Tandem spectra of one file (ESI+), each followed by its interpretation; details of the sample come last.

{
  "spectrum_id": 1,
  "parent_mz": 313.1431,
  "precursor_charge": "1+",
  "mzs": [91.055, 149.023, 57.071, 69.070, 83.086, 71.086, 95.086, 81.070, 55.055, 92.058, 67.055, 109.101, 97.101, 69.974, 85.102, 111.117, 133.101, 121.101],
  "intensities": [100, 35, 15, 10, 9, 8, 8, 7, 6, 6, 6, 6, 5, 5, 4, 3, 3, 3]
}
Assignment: Composition C19H21O4+; not identified further. Likely class: Benzene and substituted derivatives. RT = 0.1 min

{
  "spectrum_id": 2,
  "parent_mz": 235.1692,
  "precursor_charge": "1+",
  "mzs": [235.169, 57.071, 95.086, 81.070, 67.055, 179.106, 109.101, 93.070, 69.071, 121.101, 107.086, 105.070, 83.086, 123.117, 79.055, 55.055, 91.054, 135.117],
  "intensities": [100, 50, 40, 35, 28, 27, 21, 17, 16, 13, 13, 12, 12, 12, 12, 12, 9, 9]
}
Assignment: C15H23O2+; most likely C15H22O2 as [M+H]+. No structure assigned. RT = 0.1 min

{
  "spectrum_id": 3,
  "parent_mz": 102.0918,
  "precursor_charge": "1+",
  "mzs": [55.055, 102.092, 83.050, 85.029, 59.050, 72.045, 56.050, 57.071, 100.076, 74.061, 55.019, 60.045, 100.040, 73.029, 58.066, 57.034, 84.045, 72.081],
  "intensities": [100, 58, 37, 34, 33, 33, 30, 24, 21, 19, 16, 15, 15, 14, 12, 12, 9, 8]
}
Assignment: Composition C5H12NO+; not identified further. RT = 0.1 min

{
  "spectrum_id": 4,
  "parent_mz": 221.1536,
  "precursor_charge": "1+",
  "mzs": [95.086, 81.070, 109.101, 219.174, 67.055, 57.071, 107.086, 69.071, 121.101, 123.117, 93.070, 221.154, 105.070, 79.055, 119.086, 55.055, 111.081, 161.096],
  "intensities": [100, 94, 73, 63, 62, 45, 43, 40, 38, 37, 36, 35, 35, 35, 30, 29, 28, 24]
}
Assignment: Composition C14H21O2+; not identified further. RT = 0.1 min

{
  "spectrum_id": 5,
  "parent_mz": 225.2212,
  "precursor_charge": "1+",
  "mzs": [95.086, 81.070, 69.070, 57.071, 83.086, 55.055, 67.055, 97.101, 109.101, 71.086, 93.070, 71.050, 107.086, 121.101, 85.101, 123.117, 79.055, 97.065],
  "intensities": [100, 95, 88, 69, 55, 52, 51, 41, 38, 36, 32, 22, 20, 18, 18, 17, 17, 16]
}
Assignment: Composition C15H29O+; not identified further. RT = 0.1 min

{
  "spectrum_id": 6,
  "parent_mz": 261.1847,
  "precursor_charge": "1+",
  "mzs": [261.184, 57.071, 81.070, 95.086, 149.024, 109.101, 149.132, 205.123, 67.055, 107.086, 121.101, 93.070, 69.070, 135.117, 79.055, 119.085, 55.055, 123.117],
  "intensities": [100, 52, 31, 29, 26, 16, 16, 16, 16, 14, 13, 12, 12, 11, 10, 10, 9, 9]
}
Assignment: Composition C17H25O2+; not identified further. RT = 0.1 min.
Possible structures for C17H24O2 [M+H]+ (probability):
- 3-(3,5-ditert-butyl-4-hydroxyphenyl)prop-1-en-1-one, CC(C)(C)c1cc(CC=C=O)cc(C(C)(C)C)c1O (0.18)
- not listed (0.82)

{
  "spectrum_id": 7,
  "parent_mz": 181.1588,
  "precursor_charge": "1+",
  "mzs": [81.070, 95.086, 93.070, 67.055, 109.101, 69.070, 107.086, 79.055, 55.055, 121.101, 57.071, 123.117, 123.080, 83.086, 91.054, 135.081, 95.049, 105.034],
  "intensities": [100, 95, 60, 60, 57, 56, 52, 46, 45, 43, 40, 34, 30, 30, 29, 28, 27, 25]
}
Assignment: Precursor ion composition C12H21O+; no structure assigned. RT = 0.1 min

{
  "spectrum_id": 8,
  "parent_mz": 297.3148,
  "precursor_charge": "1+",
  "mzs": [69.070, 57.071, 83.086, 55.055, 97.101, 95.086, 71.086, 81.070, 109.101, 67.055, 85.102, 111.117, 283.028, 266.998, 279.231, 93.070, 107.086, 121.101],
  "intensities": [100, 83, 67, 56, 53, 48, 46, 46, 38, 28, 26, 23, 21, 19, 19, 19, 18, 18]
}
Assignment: Composition C20H41O+; not identified further. RT = 0.1 min.
Possible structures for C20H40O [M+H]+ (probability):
- phytol, CC(=CCO)CCCC(C)CCCC(C)CCCC(C)C (0.30)
- not listed (0.70)

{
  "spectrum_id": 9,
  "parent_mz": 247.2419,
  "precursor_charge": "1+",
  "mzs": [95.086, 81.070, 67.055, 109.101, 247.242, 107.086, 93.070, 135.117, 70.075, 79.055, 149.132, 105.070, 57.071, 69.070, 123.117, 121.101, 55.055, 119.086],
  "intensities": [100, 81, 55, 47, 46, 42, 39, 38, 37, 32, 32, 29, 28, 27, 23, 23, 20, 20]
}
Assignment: Composition C18H31+; not identified further. RT = 0.1 min

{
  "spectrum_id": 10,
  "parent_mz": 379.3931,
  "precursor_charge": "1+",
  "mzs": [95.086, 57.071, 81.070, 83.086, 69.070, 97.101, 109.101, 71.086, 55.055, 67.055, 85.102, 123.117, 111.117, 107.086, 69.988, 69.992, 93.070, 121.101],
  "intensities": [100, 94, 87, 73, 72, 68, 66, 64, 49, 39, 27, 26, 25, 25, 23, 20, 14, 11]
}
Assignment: Composition C26H51O+; not identified further. RT = 0.1 min.
Possible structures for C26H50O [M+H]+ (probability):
- hexacos-3-en-2-one, CCCCCCCCCCCCCCCCCCCCCCC=CC(C)=O (0.42)
- not listed (0.58)

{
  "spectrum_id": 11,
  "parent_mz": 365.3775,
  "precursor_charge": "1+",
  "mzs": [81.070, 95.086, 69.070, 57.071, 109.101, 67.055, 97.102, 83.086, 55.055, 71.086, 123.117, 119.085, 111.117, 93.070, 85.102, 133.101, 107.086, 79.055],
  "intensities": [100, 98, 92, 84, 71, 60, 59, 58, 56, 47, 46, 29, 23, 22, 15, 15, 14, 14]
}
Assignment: Best ion formula, uncertain: C25H49O+. RT = 0.1 min

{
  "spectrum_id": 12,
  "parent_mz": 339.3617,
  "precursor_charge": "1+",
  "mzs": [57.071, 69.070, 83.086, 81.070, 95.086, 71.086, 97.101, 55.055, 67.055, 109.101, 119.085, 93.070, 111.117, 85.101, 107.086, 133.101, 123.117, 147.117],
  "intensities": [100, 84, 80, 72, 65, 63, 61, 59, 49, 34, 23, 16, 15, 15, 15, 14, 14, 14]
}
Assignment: C23H47O+; most likely C23H46O as [M+H]+. No structure assigned. RT = 0.2 min

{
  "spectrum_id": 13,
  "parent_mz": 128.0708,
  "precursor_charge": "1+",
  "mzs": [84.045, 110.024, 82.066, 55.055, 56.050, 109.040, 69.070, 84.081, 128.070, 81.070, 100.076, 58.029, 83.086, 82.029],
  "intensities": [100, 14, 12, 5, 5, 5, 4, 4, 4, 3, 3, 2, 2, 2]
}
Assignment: Level 3: related to the [M+H-H2O]+ ion of 5-aminopentanoate, NCCCCC(=O)O, with +CO (+27.9949 Da). That gives C6H10NO2+. The formula is firmer than the structure. RT = 0.2 min

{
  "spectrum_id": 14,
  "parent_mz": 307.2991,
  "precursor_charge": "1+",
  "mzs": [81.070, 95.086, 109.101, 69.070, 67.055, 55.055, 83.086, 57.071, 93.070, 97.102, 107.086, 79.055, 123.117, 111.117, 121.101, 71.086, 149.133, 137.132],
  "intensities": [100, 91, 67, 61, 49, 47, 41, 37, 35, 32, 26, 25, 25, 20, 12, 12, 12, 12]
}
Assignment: Composition C21H39O+; not identified further. RT = 0.2 min

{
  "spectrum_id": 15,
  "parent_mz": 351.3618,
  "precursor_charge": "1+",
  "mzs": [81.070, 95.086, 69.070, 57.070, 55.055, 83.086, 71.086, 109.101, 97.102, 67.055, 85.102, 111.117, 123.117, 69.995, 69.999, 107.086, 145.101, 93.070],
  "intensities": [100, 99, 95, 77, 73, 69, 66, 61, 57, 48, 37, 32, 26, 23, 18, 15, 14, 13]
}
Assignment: Best ion formula, uncertain: C24H47O+. RT = 0.2 min

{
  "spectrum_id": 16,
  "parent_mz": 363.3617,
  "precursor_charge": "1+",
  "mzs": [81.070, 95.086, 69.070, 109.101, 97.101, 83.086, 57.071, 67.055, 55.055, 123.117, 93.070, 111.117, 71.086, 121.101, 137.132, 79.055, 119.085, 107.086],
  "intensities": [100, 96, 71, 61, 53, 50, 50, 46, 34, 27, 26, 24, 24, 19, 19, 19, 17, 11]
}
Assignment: Composition C25H47O+; not identified further. RT = 0.2 min

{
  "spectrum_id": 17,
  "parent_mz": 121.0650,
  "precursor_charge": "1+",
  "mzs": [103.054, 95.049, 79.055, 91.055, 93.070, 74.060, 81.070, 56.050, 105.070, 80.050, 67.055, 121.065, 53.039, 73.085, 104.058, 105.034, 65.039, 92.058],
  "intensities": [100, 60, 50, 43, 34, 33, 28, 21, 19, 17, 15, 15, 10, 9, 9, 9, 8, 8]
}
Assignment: Composition C8H9O+; not identified further. RT = 0.2 min

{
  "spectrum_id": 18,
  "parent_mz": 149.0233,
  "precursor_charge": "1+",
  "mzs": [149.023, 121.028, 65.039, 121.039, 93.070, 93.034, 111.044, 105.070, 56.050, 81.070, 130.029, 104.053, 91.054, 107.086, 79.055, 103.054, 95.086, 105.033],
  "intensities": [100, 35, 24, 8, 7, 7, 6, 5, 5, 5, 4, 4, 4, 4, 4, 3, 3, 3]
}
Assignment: Composition C8H5O3+; not identified further. RT = 0.2 min

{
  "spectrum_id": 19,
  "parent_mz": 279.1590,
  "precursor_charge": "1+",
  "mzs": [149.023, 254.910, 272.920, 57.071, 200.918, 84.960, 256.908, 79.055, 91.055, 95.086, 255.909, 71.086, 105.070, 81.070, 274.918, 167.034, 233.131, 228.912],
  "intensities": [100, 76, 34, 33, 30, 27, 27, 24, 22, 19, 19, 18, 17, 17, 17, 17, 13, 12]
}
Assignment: Composition C16H23O4+; not identified further. RT = 0.6 min.
Possible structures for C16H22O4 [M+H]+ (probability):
- Dibutyl phthalate, CCCCOC(=O)c1ccccc1C(=O)OCCCC (0.07)
- Octyl hydrogen phthalate, CCCCCCCCOC(=O)c1ccccc1C(=O)O (0.04)
- not listed (0.89)

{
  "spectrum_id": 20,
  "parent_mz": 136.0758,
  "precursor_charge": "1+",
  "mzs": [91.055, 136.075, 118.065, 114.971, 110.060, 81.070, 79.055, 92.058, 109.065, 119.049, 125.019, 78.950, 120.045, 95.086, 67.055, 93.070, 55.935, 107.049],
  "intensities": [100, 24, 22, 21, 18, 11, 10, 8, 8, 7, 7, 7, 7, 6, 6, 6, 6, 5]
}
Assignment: Composition C8H10NO+; not identified further. RT = 0.7 min

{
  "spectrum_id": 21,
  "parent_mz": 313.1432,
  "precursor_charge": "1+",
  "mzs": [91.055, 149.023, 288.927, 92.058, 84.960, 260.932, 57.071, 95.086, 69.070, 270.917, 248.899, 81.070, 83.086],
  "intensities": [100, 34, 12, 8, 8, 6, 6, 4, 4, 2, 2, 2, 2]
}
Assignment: [M+H]+ of C19H20O4: Benzyl butyl phthalate, CCCCOC(=O)c1ccccc1C(=O)OCc1ccccc1, or an isomer much like it. RT = 0.8 min.
Possible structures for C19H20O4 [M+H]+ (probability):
- Benzyl butyl phthalate, CCCCOC(=O)c1ccccc1C(=O)OCc1ccccc1 (0.45)
- not listed (0.55)

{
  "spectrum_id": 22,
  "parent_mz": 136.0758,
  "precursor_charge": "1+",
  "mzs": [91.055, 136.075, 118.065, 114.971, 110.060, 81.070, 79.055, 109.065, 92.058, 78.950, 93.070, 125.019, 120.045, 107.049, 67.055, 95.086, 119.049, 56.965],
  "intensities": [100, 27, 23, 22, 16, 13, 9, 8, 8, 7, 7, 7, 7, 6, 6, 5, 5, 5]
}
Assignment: Composition C8H10NO+; not identified further. RT = 1.0 min

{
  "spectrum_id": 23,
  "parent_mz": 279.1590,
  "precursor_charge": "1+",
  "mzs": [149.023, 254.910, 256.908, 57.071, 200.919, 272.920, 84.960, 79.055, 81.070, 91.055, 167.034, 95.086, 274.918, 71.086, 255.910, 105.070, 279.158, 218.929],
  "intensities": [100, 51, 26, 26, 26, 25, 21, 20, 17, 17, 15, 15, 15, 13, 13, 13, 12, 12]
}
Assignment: Composition C16H23O4+; not identified further. RT = 2.0 min.
Possible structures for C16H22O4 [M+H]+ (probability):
- Octyl hydrogen phthalate, CCCCCCCCOC(=O)c1ccccc1C(=O)O (0.07)
- Dibutyl phthalate, CCCCOC(=O)c1ccccc1C(=O)OCCCC (0.05)
- Diisobutyl phthalate, CC(C)COC(=O)c1ccccc1C(=O)OCC(C)C (0.05)
- not listed (0.83)

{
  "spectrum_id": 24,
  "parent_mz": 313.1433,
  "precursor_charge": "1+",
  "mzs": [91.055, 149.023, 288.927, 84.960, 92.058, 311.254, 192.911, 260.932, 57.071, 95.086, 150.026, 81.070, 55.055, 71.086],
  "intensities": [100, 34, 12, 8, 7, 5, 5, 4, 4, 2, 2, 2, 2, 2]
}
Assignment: [M+H]+ of C19H20O4: Benzyl butyl phthalate, CCCCOC(=O)c1ccccc1C(=O)OCc1ccccc1, or an isomer much like it. Likely class: Benzene and substituted derivatives. RT = 2.1 min.
Possible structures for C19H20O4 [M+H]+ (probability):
- Benzyl butyl phthalate, CCCCOC(=O)c1ccccc1C(=O)OCc1ccccc1 (0.45)
- not listed (0.55)

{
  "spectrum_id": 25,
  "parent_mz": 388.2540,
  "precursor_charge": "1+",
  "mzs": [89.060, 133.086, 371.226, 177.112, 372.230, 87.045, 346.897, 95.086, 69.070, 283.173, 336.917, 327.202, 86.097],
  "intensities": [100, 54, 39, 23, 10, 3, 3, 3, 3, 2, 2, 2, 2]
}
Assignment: [M+NH4]+ of C16H34O9: Octaethylene glycol, OCCOCCOCCOCCOCCOCCOCCOCCO. Likely class: Organooxygen compounds. RT = 2.2 min.
Possible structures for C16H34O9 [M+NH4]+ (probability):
- Octaethylene glycol, OCCOCCOCCOCCOCCOCCOCCOCCO (0.90)
- not listed (0.10)

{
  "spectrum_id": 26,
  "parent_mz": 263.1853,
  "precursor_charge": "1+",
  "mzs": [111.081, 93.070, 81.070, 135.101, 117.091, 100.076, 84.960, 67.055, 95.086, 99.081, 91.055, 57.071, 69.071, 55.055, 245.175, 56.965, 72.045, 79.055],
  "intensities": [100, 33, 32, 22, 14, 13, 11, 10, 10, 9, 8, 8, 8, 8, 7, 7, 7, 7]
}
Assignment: C13H27O5+; most likely C13H26O5 as [M+H]+. No structure assigned. Likely class: Organooxygen compounds. RT = 2.2 min

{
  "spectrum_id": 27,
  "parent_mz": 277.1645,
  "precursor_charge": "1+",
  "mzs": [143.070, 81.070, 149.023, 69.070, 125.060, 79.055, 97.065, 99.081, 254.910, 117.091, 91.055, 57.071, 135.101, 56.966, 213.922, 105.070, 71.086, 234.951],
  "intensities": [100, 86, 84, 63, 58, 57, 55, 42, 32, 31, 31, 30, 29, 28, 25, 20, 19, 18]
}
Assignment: C13H25O6+; most likely C13H24O6 as [M+H]+. No structure assigned. RT = 2.3 min

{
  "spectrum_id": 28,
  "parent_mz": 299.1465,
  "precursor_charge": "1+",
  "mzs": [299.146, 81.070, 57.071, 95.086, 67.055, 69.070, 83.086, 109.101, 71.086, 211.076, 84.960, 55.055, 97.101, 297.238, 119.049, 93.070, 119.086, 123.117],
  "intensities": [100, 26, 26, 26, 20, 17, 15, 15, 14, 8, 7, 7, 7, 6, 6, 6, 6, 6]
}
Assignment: Composition C13H24NaO6+; not identified further. Another ion of the same compound would help confirm this. RT = 2.3 min

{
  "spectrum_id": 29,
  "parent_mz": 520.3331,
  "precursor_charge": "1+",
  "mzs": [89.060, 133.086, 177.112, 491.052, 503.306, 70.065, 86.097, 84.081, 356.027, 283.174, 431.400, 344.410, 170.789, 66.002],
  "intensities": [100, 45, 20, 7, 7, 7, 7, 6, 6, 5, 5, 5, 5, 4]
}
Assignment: [M+NH4]+ of C22H46O12: undecaethylene glycol, OCCOCCOCCOCCOCCOCCOCCOCCOCCOCCOCCO. Likely class: Organooxygen compounds. RT = 2.3 min.
Possible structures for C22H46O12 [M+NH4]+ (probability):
- undecaethylene glycol, OCCOCCOCCOCCOCCOCCOCCOCCOCCOCCOCCO (0.92)
- not listed (0.08)

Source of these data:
Instrument: Q Exactive Plus
Preparation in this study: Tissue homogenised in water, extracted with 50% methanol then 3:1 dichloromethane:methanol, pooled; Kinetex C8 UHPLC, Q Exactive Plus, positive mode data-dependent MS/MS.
Study design: Mice infected with Trypanosoma cruzi were treated with carnitine, benznidazole or vehicle, and compared with uninfected mice. Liver and oesophagus metabolomes were profiled at day 17 after infection to test how carnitine supplementation alters infection-induced metabolic changes.
Sample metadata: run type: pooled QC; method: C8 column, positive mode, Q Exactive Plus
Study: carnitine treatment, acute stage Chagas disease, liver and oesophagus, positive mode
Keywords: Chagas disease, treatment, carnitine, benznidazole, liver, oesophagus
